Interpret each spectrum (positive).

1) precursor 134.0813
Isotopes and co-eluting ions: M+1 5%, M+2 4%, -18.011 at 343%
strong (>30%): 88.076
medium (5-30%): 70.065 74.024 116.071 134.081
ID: Likely formula C5H11NO3 ([M+H]+, ion C5H12NO3+). Class: Carboxylic acids and derivatives. It comes off at 7.7 min. Collision energy 30.
Candidates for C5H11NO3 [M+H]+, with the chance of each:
- 2-amino-4-hydroxypentanoic acid, CC(O)CC(N)C(=O)O (14%)
- CCC(O)C(N)C(=O)O (4%)
- 2-Amino-4-hydroxy-3-methylbutanoic acid, CC(CO)C(N)C(=O)O (4%)
- NC(CCCO)C(=O)O (4%)
- something else (74%)

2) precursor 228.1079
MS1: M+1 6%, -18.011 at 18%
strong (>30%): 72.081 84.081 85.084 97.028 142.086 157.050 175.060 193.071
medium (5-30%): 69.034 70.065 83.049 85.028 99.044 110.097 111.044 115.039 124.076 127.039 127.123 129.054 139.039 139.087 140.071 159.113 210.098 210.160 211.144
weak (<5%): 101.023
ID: The ion is C7H18NO7+. It comes off at 7.7 min. Collision energy 30.

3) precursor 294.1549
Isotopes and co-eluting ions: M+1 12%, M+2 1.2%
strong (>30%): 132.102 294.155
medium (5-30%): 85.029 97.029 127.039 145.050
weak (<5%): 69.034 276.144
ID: Likely formula C12H23NO7 ([M+H]+, ion C12H24NO7+). It comes off at 7.7 min. Collision energy 30.

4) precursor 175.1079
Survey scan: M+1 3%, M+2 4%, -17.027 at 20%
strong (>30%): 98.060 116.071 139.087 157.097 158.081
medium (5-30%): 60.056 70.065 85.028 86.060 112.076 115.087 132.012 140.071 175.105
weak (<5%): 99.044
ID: Likely formula C7H14N2O3 ([M+H]+, ion C7H15N2O3+). Class: Carboxylic acids and derivatives. It comes off at 7.7 min. Collision energy 30.

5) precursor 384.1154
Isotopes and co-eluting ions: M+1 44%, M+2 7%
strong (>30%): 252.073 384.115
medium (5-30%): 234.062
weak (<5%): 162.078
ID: [M+H]+, C14H17N5O8, C1(O)C(O)C(CO)OC1n1cnc2c(NC(CC(=O)O)C(=O)O)ncnc21, S-N6-succinyladenosine [level 2]. Compound class: Nucleosides, nucleotides, and analogues > Purine nucleosides. It comes off at 7.7 min. Collision energy 30.

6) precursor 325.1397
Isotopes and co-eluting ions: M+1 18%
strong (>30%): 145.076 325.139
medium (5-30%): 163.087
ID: Likely formula C15H20N2O6 ([M+H]+, ion C15H21N2O6+). It comes off at 7.7 min. Collision energy 30.

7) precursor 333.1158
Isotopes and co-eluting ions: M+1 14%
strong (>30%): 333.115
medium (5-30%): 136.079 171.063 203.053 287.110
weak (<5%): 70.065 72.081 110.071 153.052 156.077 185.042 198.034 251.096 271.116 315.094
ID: Likely formula C12H22O9 ([M+Na]+, ion C12H22NaO9+). It comes off at 7.7 min. Collision energy 30.

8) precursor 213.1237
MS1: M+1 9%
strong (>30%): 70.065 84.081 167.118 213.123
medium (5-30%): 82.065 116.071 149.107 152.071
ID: Likely formula C10H16N2O3 ([M+H]+, ion C10H17N2O3+). Class: Carboxylic acids and derivatives. It comes off at 7.7 min. Collision energy 30.
Candidates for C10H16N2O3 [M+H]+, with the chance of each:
- Pro-Pro, O=C(O)C1CCCN1C(=O)C1CCCN1 (34%)
- something else (66%)

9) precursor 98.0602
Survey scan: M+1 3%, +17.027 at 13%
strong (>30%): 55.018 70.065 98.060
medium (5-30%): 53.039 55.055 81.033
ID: The ion is C5H8NO+. May be an in-source fragment. It comes off at 7.7 min. Collision energy 30.

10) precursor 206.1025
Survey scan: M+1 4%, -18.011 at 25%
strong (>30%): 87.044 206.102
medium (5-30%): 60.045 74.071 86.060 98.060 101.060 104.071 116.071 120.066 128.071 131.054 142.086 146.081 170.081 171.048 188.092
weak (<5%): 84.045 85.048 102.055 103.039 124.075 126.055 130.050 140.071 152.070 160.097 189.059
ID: Likely formula C8H15NO5 ([M+H]+, ion C8H16NO5+). Class: Carboxylic acids and derivatives. It comes off at 7.7 min. Collision energy 30.

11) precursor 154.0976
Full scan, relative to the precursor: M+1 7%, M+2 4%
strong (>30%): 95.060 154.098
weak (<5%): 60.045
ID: Likely formula C7H11N3O ([M+H]+, ion C7H12N3O+). It comes off at 7.7 min. Collision energy 30.
Candidates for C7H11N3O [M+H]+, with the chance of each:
- 4,5,6,7-tetrahydro-3H-imidazo[4,5-c]pyridin-6-ylmethanol, OCC1Cc2nc[nH]c2CN1 (38%)
- OCN1CCc2nc[nH]c2C1 (in silico) (7%)
- something else (55%)

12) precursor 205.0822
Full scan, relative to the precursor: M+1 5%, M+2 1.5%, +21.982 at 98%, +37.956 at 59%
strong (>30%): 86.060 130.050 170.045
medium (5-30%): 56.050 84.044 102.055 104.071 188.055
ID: Likely formula C7H12N2O5 ([M+H]+, ion C7H13N2O5+). Class: Carboxylic acids and derivatives. It comes off at 7.8 min. Collision energy 30.
Candidates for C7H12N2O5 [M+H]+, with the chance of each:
- glycyl-glutamate, NCC(=O)NC(CCC(=O)O)C(=O)O (10%)
- something else (90%)

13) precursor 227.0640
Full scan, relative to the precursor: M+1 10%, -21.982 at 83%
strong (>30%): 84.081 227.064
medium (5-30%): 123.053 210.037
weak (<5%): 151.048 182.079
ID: Likely formula C7H12N2O5 ([M+Na]+, ion C7H12N2NaO5+). Class: Carboxylic acids and derivatives. It comes off at 7.8 min. Collision energy 30.
Candidates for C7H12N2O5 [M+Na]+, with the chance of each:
- 5-amino-2-[(2-hydroxyacetyl)amino]-5-oxopentanoic acid, NC(=O)CCC(NC(=O)CO)C(=O)O (in silico) (19%)
- something else (81%)

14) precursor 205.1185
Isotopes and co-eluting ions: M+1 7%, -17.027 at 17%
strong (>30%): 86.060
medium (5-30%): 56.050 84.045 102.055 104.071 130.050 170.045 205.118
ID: Likely formula C8H16N2O4 ([M+H]+, ion C8H17N2O4+). Class: Carboxylic acids and derivatives. It comes off at 7.8 min. Collision energy 30.

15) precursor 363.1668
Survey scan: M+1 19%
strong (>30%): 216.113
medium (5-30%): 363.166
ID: Likely formula C17H22N4O5 ([M+H]+, ion C17H23N4O5+). Class: Carboxylic acids and derivatives. It comes off at 7.8 min. Collision energy 30.

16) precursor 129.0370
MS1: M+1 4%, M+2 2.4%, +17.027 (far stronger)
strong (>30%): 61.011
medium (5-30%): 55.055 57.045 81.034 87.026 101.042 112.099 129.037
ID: The ion is C6H9OS+. It comes off at 7.8 min. Collision energy 30.
Candidates, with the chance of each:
- Furfuryl methyl sulfide, CSCc1ccco1 as [M+H]+ (35%)
- 5-methylsulfanylpent-1-yn-3-one, C#CC(=O)CCSC as [M+H]+ (12%)
- 5-methylsulfanylpent-2-enoic acid, CSCCC=CC(=O)O as [M+H-H2O]+ (4%)
- something else (49%)

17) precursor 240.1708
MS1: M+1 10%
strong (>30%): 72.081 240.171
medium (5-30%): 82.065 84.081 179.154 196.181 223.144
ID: Likely formula C12H21N3O2 ([M+H]+, ion C12H22N3O2+). Class: Pyrroles. It comes off at 7.8 min. Collision energy 30.
Candidates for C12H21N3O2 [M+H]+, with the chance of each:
- NCCCCNCCCn1cccc1C(=O)O (in silico) (14%)
- something else (86%)

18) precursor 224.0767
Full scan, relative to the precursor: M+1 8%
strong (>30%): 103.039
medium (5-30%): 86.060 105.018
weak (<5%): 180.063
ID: Likely formula C7H10O7 ([M+NH4]+, ion C7H14NO7+). It comes off at 7.8 min. Collision energy 30.

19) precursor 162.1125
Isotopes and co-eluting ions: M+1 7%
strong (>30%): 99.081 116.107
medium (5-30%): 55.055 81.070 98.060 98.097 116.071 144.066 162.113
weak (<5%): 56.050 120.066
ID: The ion is C7H16NO3+. Class: Carboxylic acids and derivatives. It comes off at 7.8 min. Collision energy 30.

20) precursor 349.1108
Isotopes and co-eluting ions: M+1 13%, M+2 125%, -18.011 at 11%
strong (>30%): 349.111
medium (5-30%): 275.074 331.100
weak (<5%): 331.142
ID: The ion is C12H22NaO10+. It comes off at 7.8 min. Collision energy 30.
Candidates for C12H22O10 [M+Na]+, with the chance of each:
- alpha-Fucp-(1->2)-Galp, CC1OC(O)C(OC2OC(CO)C(O)C(O)C2O)C(O)C1O (12%)
- OCC1OC(C2OC(CO)C(O)C(O)C2O)C(O)C(O)C1O (3%)
- something else (85%)

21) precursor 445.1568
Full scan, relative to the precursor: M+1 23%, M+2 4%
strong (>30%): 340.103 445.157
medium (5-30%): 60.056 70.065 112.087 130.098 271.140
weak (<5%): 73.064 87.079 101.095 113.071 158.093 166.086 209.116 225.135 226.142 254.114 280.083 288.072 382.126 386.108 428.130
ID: Ion formula probably C17H25N4O10+. Class: Carboxylic acids and derivatives. It comes off at 7.8 min. Collision energy 30.

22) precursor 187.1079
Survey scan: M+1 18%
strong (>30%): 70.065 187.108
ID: Likely formula C8H14N2O3 ([M+H]+, ion C8H15N2O3+). It comes off at 7.8 min. Collision energy 30.
Candidates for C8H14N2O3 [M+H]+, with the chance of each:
- H-pro-ala-oh, CC(NC(=O)C1CCCN1)C(=O)O (48%)
- something else (52%)

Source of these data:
Organism or sample type: Arabidopsis thaliana
Acquired on: Thermo Q Exactive HF hybrid Orbitrap
Material: plant tissue
Method: HILIC amide, positive mode
Project: Arabidopsis Nit1 knockout metabolomics
